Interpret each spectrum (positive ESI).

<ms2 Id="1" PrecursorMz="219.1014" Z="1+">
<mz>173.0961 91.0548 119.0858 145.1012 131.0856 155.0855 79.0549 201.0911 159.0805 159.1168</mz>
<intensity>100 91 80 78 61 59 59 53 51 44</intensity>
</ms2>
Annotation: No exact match. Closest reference: Damsin, C=C1C(=O)OC2C1CCC(C)C1CCC(=O)C12C ([M+H]+ 249.1485), shifted by -30.0470 (-C2H6). So [M+H]+ of C13H14O3. The scaffold is a hypothesis. RT = 6.4 min.
Fragment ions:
79.0549 C6H7+
91.0548 C7H7+
119.0858 C9H11+
155.0855 C12H11+ (CH2O2 + H2O lost)
159.0805 C11H11O+ (C2H4O2 lost)
173.0961 C12H13O+ (CH2O2 lost)
201.0911 C13H13O2+ (H2O lost)

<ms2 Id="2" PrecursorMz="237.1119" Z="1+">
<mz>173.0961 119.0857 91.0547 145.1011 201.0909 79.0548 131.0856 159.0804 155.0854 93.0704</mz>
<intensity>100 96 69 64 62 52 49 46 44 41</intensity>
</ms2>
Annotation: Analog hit: Verrucarol | CC1=CC2OC3CC(O)C(C)(C2(CO)CC1)C31CO1 | [M+H]+ | delta -30.0470 | -C2H6. Formula C13H16O4, [M+H]+. Treat the relationship as a lead only. RT = 6.4 min.
Fragment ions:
79.0548 C6H7+
91.0547 C7H7+
93.0704 C7H9+
119.0857 C9H11+
155.0854 C12H11+ (CH6O4 lost)
159.0804 C11H11O+ (C2H6O3 lost)
173.0961 C12H13O+ (CH2O2 + H2O lost)
201.0909 C13H13O2+ (2 H2O lost)

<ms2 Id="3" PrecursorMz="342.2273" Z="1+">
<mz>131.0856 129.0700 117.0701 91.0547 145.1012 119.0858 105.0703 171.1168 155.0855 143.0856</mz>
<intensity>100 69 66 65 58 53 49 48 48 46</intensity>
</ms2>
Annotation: The ion is C18H32NO5+. RT = 6.4 min.
Fragment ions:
91.0547 C7H7+
105.0703 C8H9+
117.0701 C9H9+
119.0858 C9H11+
129.0700 C10H9+
143.0856 C11H11+
155.0855 C12H11+
171.1168 C13H15+

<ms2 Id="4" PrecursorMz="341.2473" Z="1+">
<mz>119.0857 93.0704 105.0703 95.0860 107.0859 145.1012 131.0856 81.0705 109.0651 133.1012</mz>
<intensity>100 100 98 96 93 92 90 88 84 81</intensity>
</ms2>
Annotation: The ion is C23H33O2+. RT = 6.5 min.
Fragment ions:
81.0705 C6H9+
93.0704 C7H9+
95.0860 C7H11+
105.0703 C8H9+
107.0859 C8H11+
109.0651 C7H9O+
119.0857 C9H11+

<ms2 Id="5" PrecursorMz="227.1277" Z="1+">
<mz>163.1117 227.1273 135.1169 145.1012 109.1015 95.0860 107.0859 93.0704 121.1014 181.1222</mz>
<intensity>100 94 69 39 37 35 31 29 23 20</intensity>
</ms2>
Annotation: Ion C12H19O4+, likely [M+H]+ of C12H18O4; structure open. RT = 6.5 min.
Fragment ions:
93.0704 C7H9+
95.0860 C7H11+
107.0859 C8H11+
109.1015 C8H13+
135.1169 C10H15+ (C2H4O4 lost)
163.1117 C11H15O+ (CH2O2 + H2O lost)
181.1222 C11H17O2+ (CH2O2 lost)
227.1273 C12H19O4+ precursor

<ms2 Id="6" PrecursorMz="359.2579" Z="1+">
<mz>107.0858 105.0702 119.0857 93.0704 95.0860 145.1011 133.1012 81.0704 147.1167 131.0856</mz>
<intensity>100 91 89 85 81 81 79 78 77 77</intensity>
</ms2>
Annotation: The ion is C23H35O3+. RT = 6.5 min.
Fragment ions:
81.0704 C6H9+
93.0704 C7H9+
95.0860 C7H11+
105.0702 C8H9+
107.0858 C8H11+
119.0857 C9H11+
147.1167 C11H15+

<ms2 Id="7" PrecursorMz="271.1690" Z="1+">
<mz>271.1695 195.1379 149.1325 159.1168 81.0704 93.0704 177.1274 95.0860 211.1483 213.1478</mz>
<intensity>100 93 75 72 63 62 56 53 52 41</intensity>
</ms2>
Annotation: The ion is C18H23O2+. RT = 6.5 min.
Fragment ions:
81.0704 C6H9+
93.0704 C7H9+
95.0860 C7H11+
149.1325 C11H17+
159.1168 C12H15+
177.1274 C12H17O+ (C6H6O lost)
195.1379 C12H19O2+ (C6H4 lost)
211.1483 C16H19+ (C2H4O2 lost)
271.1695 C18H23O2+ precursor

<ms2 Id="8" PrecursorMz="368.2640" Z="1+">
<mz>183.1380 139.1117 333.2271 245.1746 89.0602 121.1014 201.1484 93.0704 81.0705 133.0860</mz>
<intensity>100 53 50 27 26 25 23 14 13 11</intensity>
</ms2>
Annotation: Ion C17H38NO7+, likely [M+NH4]+ of C17H34O7; structure open. RT = 6.6 min.
Fragment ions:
81.0705 C6H9+
89.0602 C4H9O2+
93.0704 C7H9+
139.1117 C9H15O+
183.1380 C11H19O2+
201.1484 C11H21O3+
333.2271 C17H33O6+ (H2O + NH3 lost)

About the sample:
Source given for the study: environmental samples
Mass spectrometer: Q Exactive
Setting: sea foam
Extract: PPL solid-phase extraction
Material: seawater dissolved organic matter
Method: positive mode
Title: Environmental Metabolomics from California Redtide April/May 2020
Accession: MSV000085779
